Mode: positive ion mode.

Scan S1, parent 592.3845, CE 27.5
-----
[93.0703,0.14] "C7H9+"
[105.0703,0.14] "C8H9+"
[107.0862,0.17] "C8H11+"
[119.0858,0.50] "C9H11+"
[133.1013,1.00] "C10H13+"
[145.1011,0.75] "C11H13+"
[147.1169,0.14] "C11H15+"
[157.1016,0.15] "C12H13+"
[159.1162,0.17] "C12H15+"
[163.1117,0.20] "C11H15O+"
[171.1169,0.13] "C13H15+"
[183.1170,0.13] "C14H15+"
[195.1173,0.15] "C15H15+"
[209.1324,0.31] "C16H17+"
[223.1486,0.23] "C17H19+"
[265.1950,0.89] "C20H25+"
[385.2372,0.25] "C24H33O4+"
[592.3848,0.51] "precursor"
-----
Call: Ion C33H54NO8+, likely [M+NH4]+ of C33H50O8; structure open. Class: Prenol lipids. (p = 0.98).
Candidates for C33H50O8 [M+NH4]+, with the chance of each: C=C1C(OC(C)=O)CCC2(C)CC(OC(C)=O)C3=C(C)CC(OC(=O)C(C)CCCC)C(C(OC(C)=O)C12)C3(C)C (in silico) 13%; C=C1C(OC(C)=O)CCC2(C)CC(OC(C)=O)C3=C(C)CC(OC(=O)CCCCCC)C(C(OC(C)=O)C12)C3(C)C (in silico) 4%; something else 83%

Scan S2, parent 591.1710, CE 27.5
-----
[123.0442,0.25] "C7H7O2+"
[127.0391,1.00] "C6H7O3+"
[135.0441,0.31] "C8H7O2+"
[139.0390,0.25] "C7H7O3+"
[141.0547,0.26] "C7H9O3+"
[151.0389,0.10] "C8H7O3+"
[153.0547,0.08] "C8H9O3+"
[163.0390,0.44] "C9H7O3+"
[193.0497,0.09] "C10H9O4+"
[247.0600,0.31] "C13H11O5+"
[259.0595,0.14] "C14H11O5+"
[261.0750,0.09] "C14H13O5+"
[271.0240,0.09]
[271.0602,0.20] "C15H11O5+"
[285.0394,0.13] "C15H9O6+"
[289.0702,0.47] "C15H13O6+"
[303.0493,0.14] "C15H11O7+"
[429.1166,0.19]
-----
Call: Ion C28H31O14+, likely [M+H]+ of C28H30O14; structure open. (p = 0.93).

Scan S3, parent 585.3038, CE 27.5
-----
[91.0549,0.21] "C7H7+"
[93.0704,0.38] "C7H9+"
[105.0706,0.28] "C8H9+"
[107.0859,0.33] "C8H11+"
[119.0859,0.42] "C9H11+"
[131.0856,0.26] "C10H11+"
[133.1014,1.00] "C10H13+"
[141.0523,0.31] "C5H10NaO3+"
[143.0855,0.36] "C11H11+"
[145.1012,0.55] "C11H13+"
[157.1011,0.28] "C12H13+"
[159.1158,0.18]
[169.1012,0.23] "C13H13+"
[171.1164,0.21] "C13H15+"
[207.1163,0.25] "C16H15+"
[221.1330,0.28] "C17H17+"
[263.1771,0.18]
[525.2426,0.33]
-----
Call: Ion C31H46NaO9+, likely [M+Na]+ of C31H46O9; structure open. Class: Prenol lipids. (p = 0.97).
Candidates for C31H46O9 [M+Na]+, with the chance of each: Yunnanxane, C=C1C(OC(C)=O)CCC2(C)CC(OC(C)=O)C3=C(C)CC(OC(=O)C(C)C(C)O)C(C(OC(C)=O)C12)C3(C)C 13%; C=C1C(OC(C)=O)CCC2(C)CC(OC(C)=O)C3=C(C)C(OC(=O)C(C)C(C)O)CC(C(OC(C)=O)C12)C3(C)C 5%; something else 82%

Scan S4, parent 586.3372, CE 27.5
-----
[81.0706,0.03]
[91.0548,0.70] "C7H7+"
[95.0864,0.06] "C7H11+"
[103.0548,0.03]
[107.0861,0.08] "C8H11+"
[119.0494,0.13] "C8H7O+"
[119.0858,0.03]
[121.1012,0.02]
[123.0810,0.04]
[134.0964,0.14] "C9H12N+"
[145.1008,0.03]
[199.1119,0.07] "C14H15O+"
[210.1124,1.00] "C11H16NO3+"
[211.1120,0.06] "C15H15O+"
[225.1267,0.02]
[227.1067,0.04] "C15H15O2+"
[313.1443,0.07] "C19H21O4+"
[586.3373,0.33] "precursor"
-----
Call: The ion is C33H48NO8+. Class: Prenol lipids. (p = 1.00).

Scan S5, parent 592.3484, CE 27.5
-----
[93.0704,0.19] "C7H9+"
[95.0860,0.18] "C7H11+"
[107.0858,0.16] "C8H11+"
[119.0856,0.51] "C9H11+"
[133.1012,1.00] "C10H13+"
[145.1012,0.58] "C11H13+"
[147.1170,0.15] "C11H15+"
[159.1169,0.18] "C12H15+"
[171.1165,0.18] "C13H15+"
[173.1330,0.12] "C13H17+"
[181.1009,0.18] "C14H13+"
[195.1172,0.17] "C15H15+"
[209.1327,0.29] "C16H17+"
[223.1479,0.21] "C17H19+"
[257.1536,0.49] "C17H21O2+"
[265.1950,0.79] "C20H25+"
[297.1849,0.26] "C20H25O2+"
[385.2375,0.22] "C24H33O4+"
-----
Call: Ion C32H50NO9+, likely [M+NH4]+ of C32H46O9; structure open. Class: Prenol lipids. (p = 0.94).

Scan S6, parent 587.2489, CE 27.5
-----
[91.0547,0.24] "C7H7+"
[93.0704,1.00] "C7H9+"
[105.0704,0.68] "C8H9+"
[107.0858,0.17] "C8H11+"
[109.0654,0.35] "C7H9O+"
[121.0651,0.59] "C8H9O+"
[121.1013,0.21] "C9H13+"
[133.0651,0.50] "C9H9O+"
[133.1013,0.85] "C10H13+"
[149.0597,0.41] "C9H9O2+"
[149.0958,0.27] "C10H13O+"
[159.0806,0.30] "C11H11O+"
[161.0962,0.60] "C11H13O+"
[195.0648,0.17]
[309.1487,0.26] "C20H21O3+"
[327.1596,0.58] "C20H23O4+"
[345.1707,0.38] "C20H25O5+"
[387.1805,0.57]
-----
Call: Tentative: Baccatin III (C31H38O11, [M+H]+), CC(=O)OC1=C2C(C)C(O)CC(O)(C(OC(=O)c3ccccc3)C3C4(OC(C)=O)COC4CC(O)C3(C)C1=O)C2(C)C, or a close isomer.

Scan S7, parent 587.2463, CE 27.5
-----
[87.9391,0.01]
[107.0491,0.01] "C7H7O+"
[107.0854,0.01] "C8H11+"
[137.0225,0.01] "C7H5O3+"
[197.0418,0.02] "C7H10NaO5+"
[205.8937,0.01]
[231.0994,0.09] "C12H16NaO3+"
[273.1519,0.01]
[291.3059,0.01]
[315.1222,0.01] "C18H19O5+"
[371.1466,0.07] "C19H24NaO6+"
[389.1553,0.01]
[405.1859,0.01]
[407.1674,0.02] "C19H28NaO8+ loss of C10H12O3"
[447.2014,0.04] "C24H31O8+ loss of C5H9NaO3"
[465.2088,0.14] "C22H34NaO9+ loss of C7H6O2"
[572.1472,0.01]
[587.2465,1.00] "precursor"
-----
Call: Ion C29H40NaO11+, likely [M+Na]+ of C29H40O11; structure open. Class: Prenol lipids. (p = 0.99).
Candidates for C29H40O11 [M+Na]+, with the chance of each: CC(=O)OCC1(O)C(O)CC(O)C2(C)C(O)C(O)C3=C(C)C(O)CC3(C(C)(C)O)C(OC(=O)c3ccccc3)C12 10%; CC(=O)OC1CC(O)C2(C)C(O)C(O)C3=C(C)C(O)CC3(C(C)(C)O)C(O)C2C1(O)COC(=O)c1ccccc1 5%; something else 85%

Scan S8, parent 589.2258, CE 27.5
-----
[91.0546,0.01] "C7H7+"
[95.0496,0.01] "C6H7O+"
[105.0339,0.13] "C7H5O+"
[105.0701,0.02] "C8H9+"
[107.0861,0.01] "C8H11+"
[119.0856,0.01] "C9H11+"
[133.0658,0.01] "C9H9O+"
[143.0859,0.01] "C11H11+"
[199.1121,0.01] "C14H15O+"
[223.1121,0.02] "C16H15O+"
[225.1266,0.01]
[265.1584,0.02] "C19H21O+"
[311.1649,0.03] "C20H23O3+"
[331.1561,0.07]
[409.1635,0.02] "C22H26NaO6+ loss of C6H12O6"
[469.1840,0.04] "C24H30NaO8+ loss of C4H8O4"
[529.2037,0.08] "C26H34NaO10+ loss of C2H4O2"
[589.2249,1.00] "precursor"
-----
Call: Ion C28H38NaO12+, likely [M+Na]+ of C28H38O12; structure open. (p = 0.98).
Candidates for C28H38O12 [M+Na]+, with the chance of each: CC(=O)OC1CC2(O)C(O)C3C4(OC(C)=O)COC4CC(OC(C)=O)C3(C)C(=O)C(OC(C)=O)C(=C1C)C2(C)C 19%; C=C1C(O)CC(OC(C)=O)C2(C)C(OC(C)=O)C(OC(C)=O)C3(O)C4(C)OCC3(C)C(CC4=O)C(OC(C)=O)C12 3%; something else 78%

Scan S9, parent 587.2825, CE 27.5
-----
[93.0703,0.04] "C7H9+"
[119.0859,0.07] "C9H11+"
[123.0807,0.03] "C8H11O+"
[133.1015,0.05] "C10H13+"
[143.0854,0.02] "C11H11+"
[147.0804,0.09] "C10H11O+"
[159.1168,0.04] "C12H15+"
[165.0911,0.04] "C10H13O2+"
[171.1169,0.04] "C13H15+"
[183.1171,0.02] "C14H15+"
[239.1794,0.03] "C18H23+"
[249.1648,0.04] "C19H21+"
[267.1737,0.06] "C19H23O+"
[349.1776,0.08] "C21H26NaO3+"
[409.1997,0.06] "C23H30NaO5+ loss of C7H14O5"
[467.2382,0.07]
[527.2622,0.07] "C28H40NaO8+ loss of C2H4O2"
[587.2825,1.00] "precursor"
-----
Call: Ion C30H44NaO10+, likely [M+Na]+ of C30H44O10; structure open. (p = 0.99).

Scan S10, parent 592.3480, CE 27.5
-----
[93.0704,0.31] "C7H9+"
[95.0496,0.15] "C6H7O+"
[95.0859,0.16] "C7H11+"
[105.0702,0.16] "C8H9+"
[107.0859,0.23] "C8H11+"
[119.0857,0.46] "C9H11+"
[133.1013,0.92] "C10H13+"
[145.1013,0.68] "C11H13+"
[147.1166,0.14] "C11H15+"
[157.1011,0.20] "C12H13+"
[159.1168,0.17] "C12H15+"
[163.1117,0.16] "C11H15O+"
[171.1166,0.18] "C13H15+"
[197.1324,0.15] "C15H17+"
[209.1325,0.34] "C16H17+"
[223.1475,0.27] "C17H19+"
[265.1949,1.00] "C20H25+"
[385.2360,0.34]
-----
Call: Ion C32H50NO9+, likely [M+NH4]+ of C32H46O9; structure open. Class: Prenol lipids. (p = 0.95).

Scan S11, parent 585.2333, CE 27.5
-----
[93.0704,0.07] "C7H9+"
[95.0497,0.10] "C6H7O+"
[105.0339,1.00] "C7H5O+"
[105.0703,0.06] "C8H9+"
[109.0652,0.08] "C7H9O+"
[111.0809,0.09] "C7H11O+"
[121.0649,0.05] "C8H9O+"
[123.0807,0.06] "C8H11O+"
[133.0649,0.14] "C9H9O+"
[135.0804,0.10] "C9H11O+"
[137.0963,0.08] "C9H13O+"
[149.0956,0.05] "C10H13O+"
[161.0598,0.05] "C10H9O2+"
[165.0912,0.06] "C10H13O2+"
[297.1491,0.05] "C19H21O3+"
[325.1434,0.09] "C20H21O4+"
[343.1541,0.15] "C20H23O5+"
[403.1761,0.21] "C22H27O7+ loss of C9H10O4"
-----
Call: The ion is C31H37O11+. (p = 0.98).

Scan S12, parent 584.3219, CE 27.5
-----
[81.0704,0.04]
[91.0548,0.77] "C7H7+"
[95.0860,0.09] "C7H11+"
[105.0703,0.04] "C8H9+"
[107.0859,0.06] "C8H11+"
[109.0652,0.06] "C7H9O+"
[119.0493,0.16] "C8H7O+"
[119.0859,0.04] "C9H11+"
[121.1014,0.04] "C9H13+"
[123.0807,0.08] "C8H11O+"
[133.1013,0.02]
[134.0966,0.19] "C9H12N+"
[145.1013,0.02]
[147.0803,0.02]
[157.1015,0.02]
[210.1124,1.00] "C11H16NO3+"
[271.1698,0.07] "C18H23O2+"
[584.3217,0.70] "precursor"
-----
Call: The ion is C33H46NO8+. (p = 1.00).

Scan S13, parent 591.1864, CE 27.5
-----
[107.0495,0.86] "C7H7O+"
[119.0494,1.00] "C8H7O+"
[147.0441,0.92] "C9H7O2+"
[153.0551,0.20] "C8H9O3+"
[163.0389,0.25] "C9H7O3+"
[165.0549,0.37] "C9H9O3+"
[181.0496,0.51] "C9H9O4+"
[205.0496,0.36] "C11H9O4+"
[241.0855,0.29] "C15H13O3+"
[245.0807,0.73] "C14H13O4+"
[269.0812,0.21] "C16H13O4+"
[271.0595,0.17] "C15H11O5+"
[287.0913,0.94] "C16H15O5+"
[303.0864,0.50] "C16H15O6+"
[315.0865,0.24] "C17H15O6+"
[428.2178,0.40]
[439.1394,0.29] "C24H23O8+ loss of C8H8O3"
[591.1840,0.22] "precursor"
-----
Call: Ion C32H31O11+, likely [M+H]+ of C32H30O11; structure open. (p = 0.96).

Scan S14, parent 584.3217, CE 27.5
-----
[81.0704,0.07] "C6H9+"
[91.0548,0.69] "C7H7+"
[93.0702,0.06] "C7H9+"
[95.0861,0.21] "C7H11+"
[105.0703,0.11] "C8H9+"
[107.0492,0.05] "C7H7O+"
[107.0859,0.14] "C8H11+"
[109.0652,0.06] "C7H9O+"
[119.0493,0.16] "C8H7O+"
[119.0856,0.11] "C9H11+"
[121.1011,0.06] "C9H13+"
[123.0804,0.14] "C8H11O+"
[133.1013,0.06] "C10H13+"
[134.0965,0.19] "C9H12N+"
[163.1119,0.08] "C11H15O+"
[210.1125,1.00] "C11H16NO3+"
[271.1685,0.09]
[584.3215,0.96] "precursor"
-----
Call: The ion is C33H46NO8+. (p = 1.00).

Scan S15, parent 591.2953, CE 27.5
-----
[93.0704,0.15] "C7H9+"
[103.0550,0.10] "C8H7+"
[105.0704,0.21] "C8H9+"
[107.0860,0.10] "C8H11+"
[119.0857,0.34] "C9H11+"
[131.0491,0.58] "C9H7O+"
[133.1012,0.22] "C10H13+"
[143.0854,0.16] "C11H11+"
[155.0856,0.11] "C12H11+"
[169.1015,0.11] "C13H13+"
[192.0925,0.12]
[206.1091,0.18] "C16H14+•"
[207.1164,0.14] "C16H15+"
[221.1338,0.11]
[233.1329,0.17] "C18H17+"
[248.1560,0.38] "C19H20+•"
[263.1790,1.00] "C20H23+"
[281.1899,0.21] "C20H25O+"
-----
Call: The ion is C35H43O8+. Class: Prenol lipids. (p = 0.99).

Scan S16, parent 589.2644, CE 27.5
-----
[105.0340,1.00] "C7H5O+"
[105.0702,0.31] "C8H9+"
[145.1012,0.29] "C11H13+"
[155.0853,0.25] "C12H11+"
[157.1010,0.25] "C12H13+"
[192.0936,0.39] "C15H12+•"
[195.1171,0.35] "C15H15+"
[199.1116,0.28] "C14H15O+"
[207.1165,0.52] "C16H15+"
[220.0888,0.28] "C16H12O+•"
[235.1117,0.54] "C17H15O+"
[253.1222,0.37] "C17H17O2+"
[265.1586,0.35] "C19H21O+"
[283.1693,0.30] "C19H23O2+"
[293.1534,0.30] "C20H21O2+"
[311.1627,0.59]
[380.1966,0.27]
[589.2617,0.50] "precursor"
-----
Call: Ion C31H41O11+, likely [M+H]+ of C31H40O11; structure open. Class: Prenol lipids. (p = 0.93).

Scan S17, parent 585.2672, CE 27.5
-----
[93.0705,0.14] "C7H9+"
[105.0701,0.20] "C8H9+"
[119.0857,0.27] "C9H11+"
[133.1010,0.17] "C10H13+"
[143.0857,0.20] "C11H11+"
[155.0858,0.14] "C12H11+"
[157.1011,0.21] "C12H13+"
[169.1011,0.18] "C13H13+"
[171.1169,0.13] "C13H15+"
[183.1162,0.15] "C14H15+"
[193.1014,0.12] "C15H13+"
[207.1170,0.21] "C16H15+"
[221.1327,0.27] "C17H17+"
[263.1790,0.37] "C20H23+"
[281.1899,0.17] "C20H25O+"
[465.2258,0.19] "C26H34NaO6+ loss of C4H8O4"
[525.2457,1.00] "C28H38NaO8+ loss of C2H4O2"
[585.2668,0.78] "precursor"
-----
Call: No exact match. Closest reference: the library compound, C=C1C(OC(C)=O)CCC2(C)C(OC(C)=O)C(OC(C)=O)C3=C(C)CC(OC(=O)C(C)CC)C(C(OC(C)=O)C12)C3(C)C ([M+Na]+ 627.3140), shifted by -42.0470 (-C3H6). That gives C30H42O10 ([M+Na]+). Treat the relationship as a lead only.

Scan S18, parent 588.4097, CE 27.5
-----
[93.0702,0.01] "C7H9+"
[105.0704,0.01] "C8H9+"
[119.0857,0.01] "C9H11+"
[133.1014,0.01] "C10H13+"
[135.0803,0.01] "C9H11O+"
[265.1942,0.01]
[334.2475,0.04] "C17H33N3NaO2+"
[361.2563,0.01]
[379.2684,0.01] "C18H36N4NaO3+"
[447.3305,0.08] "C23H44N4NaO3+ loss of C7H11NO2"
[474.3409,0.02] "C24H45N5NaO3+ loss of C6H10O2"
[560.4142,0.11] "C29H55N5NaO4+ loss of CO"
[588.4095,1.00] "precursor"
-----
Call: Ion C30H55N5NaO5+, likely [M+Na]+ of C30H55N5O5; structure open. Class: Carboxylic acids and derivatives. (p = 0.92).
Candidates for C30H55N5O5 [M+Na]+, with the chance of each: Viscumamide, CCC(C)C1NC(=O)C(CC(C)C)NC(=O)C(C(C)CC)NC(=O)C(CC(C)C)NC(=O)C(CC(C)C)NC1=O 13%; Cyclo-(L-Ile-Leu-Leu-Leu-Leu), CCC(C)C1NC(=O)C(CC(C)C)NC(=O)C(CC(C)C)NC(=O)C(CC(C)C)NC(=O)C(CC(C)C)NC1=O 7%; something else 80%

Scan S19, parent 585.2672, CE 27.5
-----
[91.0549,0.06] "C7H7+"
[93.0703,0.09] "C7H9+"
[95.0498,0.07] "C6H7O+"
[105.0704,0.11] "C8H9+"
[107.0856,0.08] "C8H11+"
[119.0857,0.12] "C9H11+"
[131.0856,0.07] "C10H11+"
[133.1012,0.27] "C10H13+"
[141.0522,0.09]
[143.0852,0.08] "C11H11+"
[145.1012,0.10] "C11H13+"
[157.1013,0.08] "C12H13+"
[159.1166,0.06] "C12H15+"
[207.1165,0.07] "C16H15+"
[221.1318,0.08] "C17H17+"
[263.1799,0.07] "C20H23+"
[525.2416,0.10]
[585.2639,1.00] "precursor"
-----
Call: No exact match. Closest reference: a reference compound, C=C1C(OC(C)=O)CCC2(C)C(OC(C)=O)C(OC(C)=O)C3=C(C)CC(OC(=O)C(C)CC)C(C(OC(C)=O)C12)C3(C)C ([M+Na]+ 627.3140), shifted by -42.0470 (-C3H6). Likely C30H42O10, observed as [M+Na]+. Treat the relationship as a lead only.

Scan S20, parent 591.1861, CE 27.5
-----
[107.0496,0.65] "C7H7O+"
[119.0494,0.90] "C8H7O+"
[147.0441,0.79] "C9H7O2+"
[153.0547,0.15] "C8H9O3+"
[163.0390,0.22] "C9H7O3+"
[165.0547,0.21] "C9H9O3+"
[181.0496,0.40] "C9H9O4+"
[205.0496,0.22] "C11H9O4+"
[227.0709,0.11] "C14H11O3+"
[241.0856,0.26] "C15H13O3+"
[245.0804,0.43] "C14H13O4+"
[259.0972,0.12] "C15H15O4+"
[269.0803,0.22] "C16H13O4+"
[285.0761,0.13] "C16H13O5+"
[287.0913,1.00] "C16H15O5+"
[303.0865,0.32] "C16H15O6+"
[315.0858,0.14] "C17H15O6+"
[439.1386,0.18] "C24H23O8+ loss of C8H8O3"
-----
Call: Ion C32H31O11+, likely [M+H]+ of C32H30O11; structure open. (p = 0.97).

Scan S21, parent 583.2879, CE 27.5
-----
[57.0706,0.04] "C4H9+"
[93.0703,0.01] "C7H9+"
[95.0859,0.01] "C7H11+"
[105.0700,0.01] "C8H9+"
[107.0858,0.01] "C8H11+"
[119.0856,0.01] "C9H11+"
[121.1013,0.01] "C9H13+"
[133.1016,0.01] "C10H13+"
[135.0806,0.01] "C9H11O+"
[143.0855,0.01] "C11H11+"
[145.1014,0.01] "C11H13+"
[157.1015,0.01] "C12H13+"
[279.1751,0.01] "C20H23O+"
[403.2250,0.04] "C25H32NaO3+ loss of C6H12O6"
[463.2454,0.03] "C27H36NaO5+ loss of C4H8O4"
[481.2568,0.01] "C27H38NaO6+ loss of C4H6O3"
[523.2672,0.11] "C29H40NaO7+ loss of C2H4O2"
[583.2876,1.00] "precursor"
-----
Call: Ion C31H44NaO9+, likely [M+Na]+ of C31H44O9; structure open. Class: Prenol lipids. (p = 0.96).

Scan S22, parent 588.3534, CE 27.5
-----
[91.0548,0.66] "C7H7+"
[93.0703,0.05] "C7H9+"
[105.0704,0.04] "C8H9+"
[107.0860,0.04] "C8H11+"
[109.1016,0.02]
[119.0493,0.13] "C8H7O+"
[119.0858,0.05] "C9H11+"
[121.1014,0.05] "C9H13+"
[133.1012,0.04] "C10H13+"
[134.0965,0.13] "C9H12N+"
[135.1168,0.03]
[157.1012,0.02]
[159.1176,0.03]
[169.1015,0.02]
[171.1178,0.03]
[197.1326,0.03]
[210.1125,1.00] "C11H16NO3+"
[588.3527,0.35] "precursor"
-----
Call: Best formula C33H49NO8 as [M+H]+; not identified further.

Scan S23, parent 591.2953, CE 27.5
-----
[93.0704,0.22] "C7H9+"
[103.0544,0.19] "C8H7+"
[105.0704,0.21] "C8H9+"
[119.0857,0.35] "C9H11+"
[131.0491,0.67] "C9H7O+"
[133.1011,0.24] "C10H13+"
[143.0858,0.27] "C11H11+"
[155.0856,0.17] "C12H11+"
[157.1011,0.29] "C12H13+"
[169.1011,0.22] "C13H13+"
[171.1166,0.18] "C13H15+"
[183.1167,0.29] "C14H15+"
[206.1094,0.17] "C16H14+•"
[207.1166,0.25] "C16H15+"
[221.1323,0.21] "C17H17+"
[248.1557,0.25] "C19H20+•"
[263.1793,1.00] "C20H23+"
[281.1897,0.38] "C20H25O+"
-----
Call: The ion is C35H43O8+. Class: Prenol lipids. (p = 0.99).

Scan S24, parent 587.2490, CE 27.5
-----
[93.0704,0.19] "C7H9+"
[95.0496,0.22] "C6H7O+"
[105.0340,1.00] "C7H5O+ benzoyl"
[105.0702,0.28] "C8H9+"
[109.0650,0.13] "C7H9O+"
[121.0650,0.17] "C8H9O+"
[123.0807,0.17] "C8H11O+"
[133.0650,0.52] "C9H9O+"
[133.1012,0.19] "C10H13+"
[149.0962,0.12] "C10H13O+"
[159.0808,0.18] "C11H11O+"
[161.0960,0.18] "C11H13O+"
[179.1066,0.13] "C11H15O2+"
[281.1536,0.11] "C19H21O2+"
[309.1481,0.19] "C20H21O3+"
[327.1581,0.37]
[345.1703,0.26] "C20H25O5+"
[405.1930,0.21]
-----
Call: Neutral formula C31H38O11 ([M+H]+); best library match Baccatin III, SMILES C1(C)C2=C(OC(C)=O)C(=O)C3(C)C(O)CC4OCC4(OC(C)=O)C3C(OC(=O)c3ccccc3)C(O)(CC1O)C2(C)C.

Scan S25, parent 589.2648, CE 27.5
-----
[105.0340,1.00] "C7H5O+"
[105.0703,0.43] "C8H9+"
[133.0651,0.38] "C9H9O+"
[145.1010,0.53] "C11H13+"
[157.1011,0.30] "C12H13+"
[181.1015,0.44] "C14H13+"
[183.1170,0.34] "C14H15+"
[192.0932,0.37] "C15H12+•"
[195.1171,0.31] "C15H15+"
[199.1118,0.36] "C14H15O+"
[207.1168,0.69] "C16H15+"
[209.0970,0.31] "C15H13O+"
[225.1272,0.44] "C16H17O+"
[235.1113,0.32] "C17H15O+"
[253.1224,0.79] "C17H17O2+"
[271.1321,0.58]
[311.1654,0.51] "C20H23O3+"
[329.1735,0.54]
-----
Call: Ion C31H41O11+, likely [M+H]+ of C31H40O11; structure open. Class: Prenol lipids. (p = 0.93).

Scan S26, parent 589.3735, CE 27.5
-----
[57.0344,0.24] "C3H5O+"
[67.0551,0.58] "C5H7+"
[79.0549,0.39] "C6H7+"
[81.0706,0.41] "C6H9+"
[91.0547,0.40] "C7H7+"
[93.0704,0.48] "C7H9+"
[95.0497,0.75] "C6H7O+"
[95.0859,0.29] "C7H11+"
[105.0703,0.33] "C8H9+"
[107.0860,0.24] "C8H11+"
[109.0652,0.67] "C7H9O+"
[113.0600,0.60] "C6H9O2+"
[135.0805,0.57] "C9H11O+"
[273.1846,0.29] "C18H25O2+"
[281.1747,0.40] "C16H25O4+"
[291.1951,0.65] "C18H27O3+"
[553.3483,0.25]
[571.3631,1.00] "C34H51O7+ loss of H2O"
-----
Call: The ion is C34H53O8+. (p = 0.95).

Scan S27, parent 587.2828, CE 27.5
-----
[93.0703,0.04] "C7H9+"
[95.0496,0.02] "C6H7O+"
[105.0701,0.03] "C8H9+"
[107.0860,0.04] "C8H11+"
[119.0860,0.08] "C9H11+"
[133.1014,0.16] "C10H13+"
[135.0808,0.03] "C9H11O+"
[143.0317,0.17] "C4H8NaO4+"
[145.1012,0.09] "C11H13+"
[147.1167,0.04] "C11H15+"
[171.1169,0.03] "C13H15+"
[183.1172,0.01] "C14H15+"
[195.1167,0.02] "C15H15+"
[209.1328,0.03] "C16H17+"
[223.1486,0.03] "C17H19+"
[347.1978,0.03] "C22H28NaO2+"
[527.2573,0.01]
[587.2825,1.00] "precursor"
-----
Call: Ion C30H44NaO10+, likely [M+Na]+ of C30H44O10; structure open. (p = 0.98).

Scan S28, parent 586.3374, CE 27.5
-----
[91.0548,0.64] "C7H7+"
[93.0702,0.03]
[95.0859,0.05] "C7H11+"
[103.0546,0.02]
[105.0703,0.03]
[107.0861,0.05] "C8H11+"
[119.0493,0.11] "C8H7O+"
[119.0856,0.04]
[121.1012,0.03]
[123.0804,0.05] "C8H11O+"
[133.1012,0.03]
[134.0964,0.13] "C9H12N+"
[145.1011,0.04]
[197.1323,0.02]
[199.1112,0.03]
[210.1123,1.00] "C11H16NO3+"
[313.1429,0.04]
[586.3369,0.34] "precursor"
-----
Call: The ion is C33H48NO8+. Class: Prenol lipids. (p = 1.00).

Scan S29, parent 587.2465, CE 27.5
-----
[56.9810,0.01]
[84.9970,0.01]
[85.9059,0.01]
[94.0024,0.01]
[107.0493,0.01] "C7H7O+"
[143.0869,0.01]
[197.0421,0.05] "C7H10NaO5+"
[231.0988,0.01] "C12H16NaO3+"
[239.0891,0.02] "C10H16NaO5+"
[297.0941,0.01] "C12H18NaO7+"
[329.1355,0.01] "C17H22NaO5+"
[343.1480,0.01]
[371.1461,0.04] "C19H24NaO6+"
[389.1552,0.03]
[407.1677,0.05] "C19H28NaO8+ loss of C10H12O3"
[447.2004,0.04]
[465.2103,0.12] "C22H34NaO9+ loss of C7H6O2"
[587.2460,1.00] "precursor"
-----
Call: Ion C29H40NaO11+, likely [M+Na]+ of C29H40O11; structure open. Class: Prenol lipids. (p = 0.98).
Candidates for C29H40O11 [M+Na]+, with the chance of each: CC(=O)OCC1(O)C(O)CC(O)C2(C)C(O)C(O)C3=C(C)C(O)CC3(C(C)(C)O)C(OC(=O)c3ccccc3)C12 20%; CC(=O)OC1CC(O)C2(C)C(O)C(O)C3=C(C)C(O)CC3(C(C)(C)O)C(O)C2C1(O)COC(=O)c1ccccc1 5%; CC(=O)OCC1(O)C(O)CC(O)C2(C)C(O)C(OC(=O)c3ccccc3)C3=C(C)C(O)CC3(C(C)(C)O)C(O)C12 (in silico) 3%; something else 72%

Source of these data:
Study organism: Taxus wallichiana var. chinensis
Mass spectrometer: Q Exactive
Title: Reference metabolome of Taxus wallichiana var. chinensis, several tissues, redundant spectra removed
